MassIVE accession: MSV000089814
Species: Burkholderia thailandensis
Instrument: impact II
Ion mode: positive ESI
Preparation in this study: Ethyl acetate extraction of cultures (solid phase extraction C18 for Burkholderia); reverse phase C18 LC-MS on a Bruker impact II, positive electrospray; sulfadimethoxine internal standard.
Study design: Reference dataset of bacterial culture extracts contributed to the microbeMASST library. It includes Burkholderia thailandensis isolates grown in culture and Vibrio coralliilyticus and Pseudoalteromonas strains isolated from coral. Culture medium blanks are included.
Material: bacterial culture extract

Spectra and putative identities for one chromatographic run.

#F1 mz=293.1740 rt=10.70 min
71.0119|7 [C3H3O2+]
83.0121|28 [C4H3O2+]
93.0695|4
95.0852|4 [C7H11+]
97.0637|5 [C6H9O+]
125.0226|100 [C6H5O3+]
125.0587|8 [C7H9O2+]
126.0269|6
151.1481|7 [C11H19+]
153.0176|34 [C7H5O4+]
195.0638|7 [C10H11O4+ loss of C7H14]
275.1633|9 [C17H23O3+ loss of H2O]
291.1925|6
293.1735|38 [precursor]
Assignment: Composition C17H25O4+; not identified further.

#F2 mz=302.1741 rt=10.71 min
79.0534|10 [C6H7+]
91.0535|18 [C7H7+]
93.0692|69 [C7H9+]
107.0850|51 [C8H11+]
117.0563|8
132.0801|52 [C9H10N+]
133.0843|7
135.0801|67 [C9H11O+]
150.0907|100 [C9H12NO+]
151.0936|8
153.0903|48 [C9H13O2+]
162.0906|9 [C10H12NO+]
189.0778|14 [C11H11NO2+•]
300.1945|29
Assignment: Likely formula C18H23NO3 ([M+H]+, ion C18H24NO3+).

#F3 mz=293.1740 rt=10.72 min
71.0123|6 [C3H3O2+]
83.0122|28 [C4H3O2+]
95.0849|3
97.0282|4 [C5H5O2+]
97.0643|5 [C6H9O+]
125.0226|100 [C6H5O3+]
125.0593|7 [C7H9O2+]
126.0260|5
151.1477|7 [C11H19+]
153.0177|29 [C7H5O4+]
195.0650|6 [C10H11O4+ loss of C7H14]
275.1637|8 [C17H23O3+ loss of H2O]
293.1740|42 [precursor]
Assignment: Composition C17H25O4+; not identified further.

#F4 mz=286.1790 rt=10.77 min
146.0594|8 [C9H8NO+]
158.0591|5 [C10H8NO+]
159.0675|10 [C10H9NO+•]
172.0748|5 [C11H10NO+]
173.0829|7 [C11H11NO+•]
174.0546|10 [C10H8NO2+]
175.0620|32 [C10H9NO2+•]
176.0685|6
184.0744|8 [C12H10NO+]
186.0539|6 [C11H8NO2+]
198.0903|4 [C13H12NO+ loss of C5H12O]
284.1235|9
284.1996|9
286.1788|100 [precursor]
Assignment: Likely formula C18H23NO2 ([M+H]+, ion C18H24NO2+). Class: Quinolines and derivatives.
Structure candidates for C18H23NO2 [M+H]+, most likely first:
- 1-hydroxy-2-(non-1-en-1-yl)quinolin-4-one, CCCCCCCC=Cc1cc(=O)c2ccccc2n1O 0.40
- 1-hydroxy-3-methyl-2-[(E)-oct-2-enyl]quinolin-4-one, CCCCCC=CCc1c(C)c(=O)c2ccccc2n1O 0.18
- something else 0.42

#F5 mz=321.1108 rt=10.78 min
207.0798|17 [C15H11O+]
235.0733|12
246.0666|16 [C17H10O2+•]
258.0663|100 [C18H10O2+•]
259.0703|18
263.0699|10 [C17H11O3+ loss of C3H6O]
273.0528|10
274.0610|64 [C18H10O3+•]
275.0653|13
278.0926|14
289.0849|93 [C19H13O3+ loss of CH4O]
290.0880|20
293.1157|21
321.1115|18 [precursor]
Assignment: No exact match. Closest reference: Terphenyllin, COc1cc(-c2ccc(O)cc2)c(OC)c(O)c1-c1ccc(O)cc1 ([M+H]+ 339.1227), shifted by -18.0106 (-H2O). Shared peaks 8, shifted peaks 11. Ion formula C20H17O4+. Treat the relationship as a lead only.

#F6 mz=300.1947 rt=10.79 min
93.0692|6
107.0849|5
132.0802|6 [C9H10N+]
135.0796|6
144.0801|4 [C10H10N+]
150.0906|11
153.0903|5
172.0751|6 [C11H10NO+]
173.0821|9 [C11H11NO+•]
184.0749|20 [C12H10NO+]
198.0902|10 [C13H12NO+]
212.1062|19 [C14H14NO+ loss of C5H12O]
252.2683|5
300.1943|100 [precursor]
Assignment: Level 3: C19H25NO2 | [M+H]+ | CCCCCCC=CCc1c(C)c(O)c2ccccc2[n+]1[O-] or isomer

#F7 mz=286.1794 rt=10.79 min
146.0596|10 [C9H8NO+]
158.0592|5 [C10H8NO+]
159.0677|9 [C10H9NO+•]
172.0750|4 [C11H10NO+]
173.0822|6 [C11H11NO+•]
174.0543|11 [C10H8NO2+]
175.0619|36 [C10H9NO2+•]
184.0751|4 [C12H10NO+]
186.0547|4 [C11H8NO2+]
188.0699|5 [C11H10NO2+ loss of C7H14]
198.0909|5 [C13H12NO+ loss of C5H12O]
284.1235|9
284.1997|12
286.1790|100 [precursor]
Assignment: Likely formula C18H23NO2 ([M+H]+, ion C18H24NO2+). Class: Quinolines and derivatives.
Structure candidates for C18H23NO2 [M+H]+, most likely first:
- 1-hydroxy-2-(non-1-en-1-yl)quinolin-4-one, CCCCCCCC=Cc1cc(=O)c2ccccc2n1O 0.40
- 1-hydroxy-3-methyl-2-[(E)-oct-2-enyl]quinolin-4-one, CCCCCC=CCc1c(C)c(=O)c2ccccc2n1O 0.18
- something else 0.42

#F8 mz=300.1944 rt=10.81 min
93.0693|6
107.0846|4
132.0801|5 [C9H10N+]
135.0800|5
144.0806|4 [C10H10N+]
150.0907|9
153.0900|4
172.0750|6 [C11H10NO+]
173.0824|9 [C11H11NO+•]
184.0746|19 [C12H10NO+]
186.0905|4 [C12H12NO+]
198.0900|9 [C13H12NO+]
212.1061|19 [C14H14NO+ loss of C5H12O]
300.1943|100 [precursor]
Assignment: [M+H]+ of C19H25NO2; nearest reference C(=CCc1c(C)c(O)c2ccccc2[n+]1[O-])CCCCCC, or a close isomer.

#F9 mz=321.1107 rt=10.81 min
207.0797|17 [C15H11O+]
235.0747|11 [C16H11O2+ loss of C4H6O2]
246.0664|17 [C17H10O2+•]
258.0666|100 [C18H10O2+•]
259.0699|16
263.0696|11 [C17H11O3+ loss of C3H6O]
273.0542|11
274.0612|59 [C18H10O3+•]
275.0663|13
278.0928|15 [C18H14O3+•]
289.0844|100 [C19H13O3+ loss of CH4O]
290.0879|19
293.1163|21 [C19H17O3+ loss of CO]
321.1108|20 [precursor]
Assignment: Composition C20H17O4+; not identified further.

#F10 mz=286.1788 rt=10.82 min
146.0590|9 [C9H8NO+]
158.0597|5 [C10H8NO+]
159.0673|11 [C10H9NO+•]
173.0828|11 [C11H11NO+•]
174.0545|10 [C10H8NO2+]
175.0619|31 [C10H9NO2+•]
176.0676|6
184.0751|8 [C12H10NO+]
186.0536|6 [C11H8NO2+]
188.0701|8 [C11H10NO2+ loss of C7H14]
198.0903|6 [C13H12NO+ loss of C5H12O]
284.1247|8
284.1983|19
286.1790|100 [precursor]
Assignment: Likely formula C18H23NO2 ([M+H]+, ion C18H24NO2+). Class: Quinolines and derivatives.
Structure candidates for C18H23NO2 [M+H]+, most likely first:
- 1-hydroxy-2-(non-1-en-1-yl)quinolin-4-one, CCCCCCCC=Cc1cc(=O)c2ccccc2n1O 0.40
- 1-hydroxy-3-methyl-2-[(E)-oct-2-enyl]quinolin-4-one, CCCCCC=CCc1c(C)c(=O)c2ccccc2n1O 0.18
- something else 0.42

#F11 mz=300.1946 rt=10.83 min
93.0695|4
132.0798|3 [C9H10N+]
135.0795|4
144.0805|4 [C10H10N+]
150.0907|6
153.0901|3
172.0747|7 [C11H10NO+]
173.0828|9 [C11H11NO+•]
174.0895|3
184.0749|14 [C12H10NO+]
186.0902|4 [C12H12NO+]
198.0906|9 [C13H12NO+]
212.1059|14 [C14H14NO+ loss of C5H12O]
300.1944|100 [precursor]
Assignment: Level 3: C19H25NO2 | [M+H]+ | CCCCCCC=CCc1c(C)c(O)c2ccccc2[n+]1[O-] or isomer

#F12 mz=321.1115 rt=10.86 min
207.0792|16 [C15H11O+]
235.0742|14 [C16H11O2+ loss of C4H6O2]
246.0676|16
258.0667|100 [C18H10O2+•]
259.0696|16
263.0693|11 [C17H11O3+ loss of C3H6O]
273.0546|15
274.0616|67 [C18H10O3+•]
275.0657|15
278.0938|13
289.0847|83 [C19H13O3+ loss of CH4O]
290.0891|22
293.1158|13 [C19H17O3+ loss of CO]
321.1104|17 [precursor]
Assignment: Likely formula C20H16O4 ([M+H]+, ion C20H17O4+).
Structure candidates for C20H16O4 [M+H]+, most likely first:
- Betulinan A, COC1=C(c2ccccc2)C(=O)C(OC)=C(c2ccccc2)C1=O 0.13
- COC12OC1(OC)C1OC1c1c2c2ccccc2c2ccccc12 0.04
- something else 0.83

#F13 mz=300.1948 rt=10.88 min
118.0645|3 [C8H8N+]
130.0645|5 [C9H8N+]
144.0802|8 [C10H10N+]
158.0594|4 [C10H8NO+]
172.0750|15 [C11H10NO+]
173.0824|17 [C11H11NO+•]
174.0893|6
176.0699|4 [C10H10NO2+ (piece *c1c(C)c(O)c2ccccc2[n+]1[O-])]
184.0749|8 [C12H10NO+]
186.0906|5 [C12H12NO+]
198.0905|14 [C13H12NO+]
212.1062|8 [C14H14NO+ loss of C5H12O]
226.1218|4 [C15H16NO+ loss of C4H10O]
300.1953|100 [precursor]
Assignment: C19H25NO2, [M+H]+, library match (level 2). SMILES CCCCCCC=CCc1c(C)c(O)c2ccccc2[n+]1[O-]

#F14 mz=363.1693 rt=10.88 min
120.0440|8 [C7H6NO+]
158.0957|29 [C11H12N+]
170.0592|7 [C11H8NO+]
175.0622|3
176.1063|51 [C11H14NO+]
177.1097|6
184.1116|4 [C13H14N+]
188.0699|100 [C11H10NO2+]
189.0734|10
202.1219|36 [C13H16NO+]
203.1252|5
214.0857|14 [C13H12NO2+]
363.1696|17 [precursor]
Assignment: Likely formula C22H22N2O3 ([M+H]+, ion C22H23N2O3+).

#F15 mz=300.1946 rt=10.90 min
118.0645|5 [C8H8N+]
130.0645|7 [C9H8N+]
144.0801|12 [C10H10N+]
158.0593|5 [C10H8NO+]
172.0750|21 [C11H10NO+]
173.0824|24 [C11H11NO+•]
174.0893|9
176.0700|5 [C10H10NO2+ (piece *c1c(C)c(O)c2ccccc2[n+]1[O-])]
184.0750|11 [C12H10NO+]
186.0906|7 [C12H12NO+]
198.0905|20 [C13H12NO+]
212.1062|10 [C14H14NO+ loss of C5H12O]
226.1217|6 [C15H16NO+ loss of C4H10O]
300.1955|100 [precursor]
Assignment: Level 2: C19H25NO2 | [M+H]+ | CCCCCCC=CCc1c(C)c(O)c2ccccc2[n+]1[O-]

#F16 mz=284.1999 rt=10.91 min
144.0800|5 [C10H10N+]
172.0750|3 [C11H10NO+]
173.0827|42 [C11H11NO+•]
174.0869|6
184.0749|7 [C12H10NO+]
186.0904|6 [C12H12NO+ loss of C7H14]
187.0968|2
198.0906|5 [C13H12NO+ loss of C6H14]
199.0969|2
200.1056|2 [C13H14NO+ loss of C6H12]
212.1061|2 [C14H14NO+ loss of C5H12]
284.1996|100 [precursor]
Assignment: Composition C19H26NO+; not identified further. Class: Quinolines and derivatives.

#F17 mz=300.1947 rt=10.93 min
118.0646|5 [C8H8N+]
130.0645|7 [C9H8N+]
144.0802|12 [C10H10N+]
158.0595|5 [C10H8NO+]
172.0751|21 [C11H10NO+]
173.0825|23 [C11H11NO+•]
174.0893|8
176.0699|5 [C10H10NO2+ (piece *c1c(C)c(O)c2ccccc2[n+]1[O-])]
184.0749|10 [C12H10NO+]
186.0905|7 [C12H12NO+]
198.0905|19 [C13H12NO+]
212.1062|10 [C14H14NO+ loss of C5H12O]
226.1219|5 [C15H16NO+ loss of C4H10O]
300.1956|100 [precursor]
Assignment: [M+H]+ of C19H25NO2; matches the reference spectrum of C(C)CCCCC=CCc1c(C)c(O)c2ccccc2[n+]1[O-].

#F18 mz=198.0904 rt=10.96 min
154.0642|15 [C11H8N+ loss of C2H4O]
155.0721|5 [C11H9N+•]
167.0728|6 [C12H9N+•]
168.0789|5
183.0671|44 [C12H9NO+•]
184.0715|8
196.0752|36
198.0906|100 [precursor]
Assignment: Composition C13H12NO+; not identified further.

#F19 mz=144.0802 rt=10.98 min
91.0544|4 [C7H7+ loss of C3H3N]
103.0536|7 [C8H7+ loss of C2H3N]
115.0539|12 [C9H7+ loss of CH3N]
117.0582|6
128.0493|8 [C9H6N+ loss of CH4]
142.0650|6
144.0804|100 [precursor]
Assignment: Composition C10H10N+; not identified further.

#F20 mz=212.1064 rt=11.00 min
154.0651|11 [C11H8N+ loss of C3H6O]
168.0793|4 [C12H10N+ loss of C2H4O]
183.0678|6 [C12H9NO+•]
184.0753|18 [C12H10NO+ loss of C2H4]
196.0752|33 [C13H10NO+ loss of CH4]
197.0822|54 [C13H11NO+•]
198.0894|15
210.0897|10
212.1067|100 [precursor]
Assignment: Formula C14H13NO ([M+H]+), rings plus double bonds: 9. No structure assigned.

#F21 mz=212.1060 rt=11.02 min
154.0642|7 [C11H8N+ loss of C3H6O]
168.0788|5
183.0671|5 [C12H9NO+•]
184.0760|13
196.0748|25 [C13H10NO+ loss of CH4]
197.0826|36 [C13H11NO+•]
198.0907|17 [C13H12NO+ loss of CH2]
210.0914|12
212.1062|100 [precursor]
Assignment: C14H14NO+ fits the precursor and fragments; [M+H]+ of C14H13NO. Structure not assigned.

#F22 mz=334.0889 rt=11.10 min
302.0628|3 [C19H12NOS+ loss of CH4O]
318.0573|72 [C19H12NO2S+ loss of CH4]
319.0643|54 [C19H13NO2S+•]
320.0670|10
334.0884|100 [precursor]
Assignment: Likely formula C20H15NO2S ([M+H]+, ion C20H16NO2S+).

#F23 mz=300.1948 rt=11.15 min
118.0646|2 [C8H8N+]
130.0648|3 [C9H8N+]
144.0801|5 [C10H10N+]
158.0596|2 [C10H8NO+]
172.0750|10 [C11H10NO+]
173.0825|11 [C11H11NO+•]
174.0892|4
176.0704|3 [C10H10NO2+ (piece *c1c(C)c(O)c2ccccc2[n+]1[O-])]
184.0750|5 [C12H10NO+]
186.0905|3 [C12H12NO+]
198.0906|9 [C13H12NO+]
212.1064|4 [C14H14NO+ loss of C5H12O]
226.1219|2 [C15H16NO+ loss of C4H10O]
300.1950|100 [precursor]
Assignment: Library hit: CCCCCCC=CCc1c(C)c(O)c2ccccc2[n+]1[O-]; C19H25NO2; [M+H]+.

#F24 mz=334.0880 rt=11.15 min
302.0622|2
318.0575|68 [C19H12NO2S+ loss of CH4]
319.0641|50 [C19H13NO2S+•]
320.0670|10
334.0885|100 [precursor]
Assignment: Likely formula C20H15NO2S ([M+H]+, ion C20H16NO2S+).

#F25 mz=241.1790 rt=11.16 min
69.0338|3
79.0541|6 [C6H7+]
81.0692|4 [C6H9+]
97.0643|25 [C6H9O+]
98.0672|3
99.0433|4
107.0856|3
113.0596|15 [C6H9O2+]
125.0591|100 [C7H9O2+]
126.0621|9
163.1484|4
205.1580|4
223.1683|19 [C14H23O2+ loss of H2O]
224.1723|3
Assignment: Composition C14H25O3+; not identified further.

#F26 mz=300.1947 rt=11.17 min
118.0649|2 [C8H8N+]
130.0648|3 [C9H8N+]
144.0804|6 [C10H10N+]
160.0751|2 [C10H10NO+]
172.0752|10 [C11H10NO+]
173.0828|12 [C11H11NO+•]
174.0897|4 [C11H12NO+]
176.0701|3 [C10H10NO2+ (piece *c1c(C)c(O)c2ccccc2[n+]1[O-])]
184.0751|5 [C12H10NO+]
186.0909|3 [C12H12NO+]
198.0909|9 [C13H12NO+]
212.1066|5 [C14H14NO+ loss of C5H12O]
226.1220|2 [C15H16NO+ loss of C4H10O]
300.1953|100 [precursor]
Assignment: Level 2: C19H25NO2 | [M+H]+ | CCCCCCC=CCc1c(C)c(O)c2ccccc2[n+]1[O-]

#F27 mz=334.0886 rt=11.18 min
302.0621|3 [C19H12NOS+ loss of CH4O]
318.0574|65 [C19H12NO2S+ loss of CH4]
319.0641|47 [C19H13NO2S+•]
320.0679|8
334.0889|100 [precursor]
Assignment: Likely formula C20H15NO2S ([M+H]+, ion C20H16NO2S+).

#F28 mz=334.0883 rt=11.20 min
302.0615|3 [C19H12NOS+ loss of CH4O]
318.0569|65 [C19H12NO2S+ loss of CH4]
319.0640|46 [C19H13NO2S+•]
320.0677|8
334.0885|100 [precursor]
Assignment: Likely formula C20H15NO2S ([M+H]+, ion C20H16NO2S+).

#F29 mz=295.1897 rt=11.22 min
71.0124|13 [C3H3O2+]
81.0693|8 [C6H9+]
83.0121|41 [C4H3O2+]
83.0855|7 [C6H11+]
95.0853|6 [C7H11+]
113.0228|9 [C5H5O3+]
125.0226|94 [C6H5O3+]
139.0400|7
155.0329|11 [C7H7O4+]
167.1424|6 [C11H19O+]
277.1782|26 [C17H25O3+ loss of H2O]
278.1826|7
293.1733|15
295.1896|100 [precursor]
Assignment: Likely formula C17H26O4 ([M+H]+, ion C17H27O4+).

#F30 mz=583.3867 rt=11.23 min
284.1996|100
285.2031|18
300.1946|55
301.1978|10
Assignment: Not annotated.
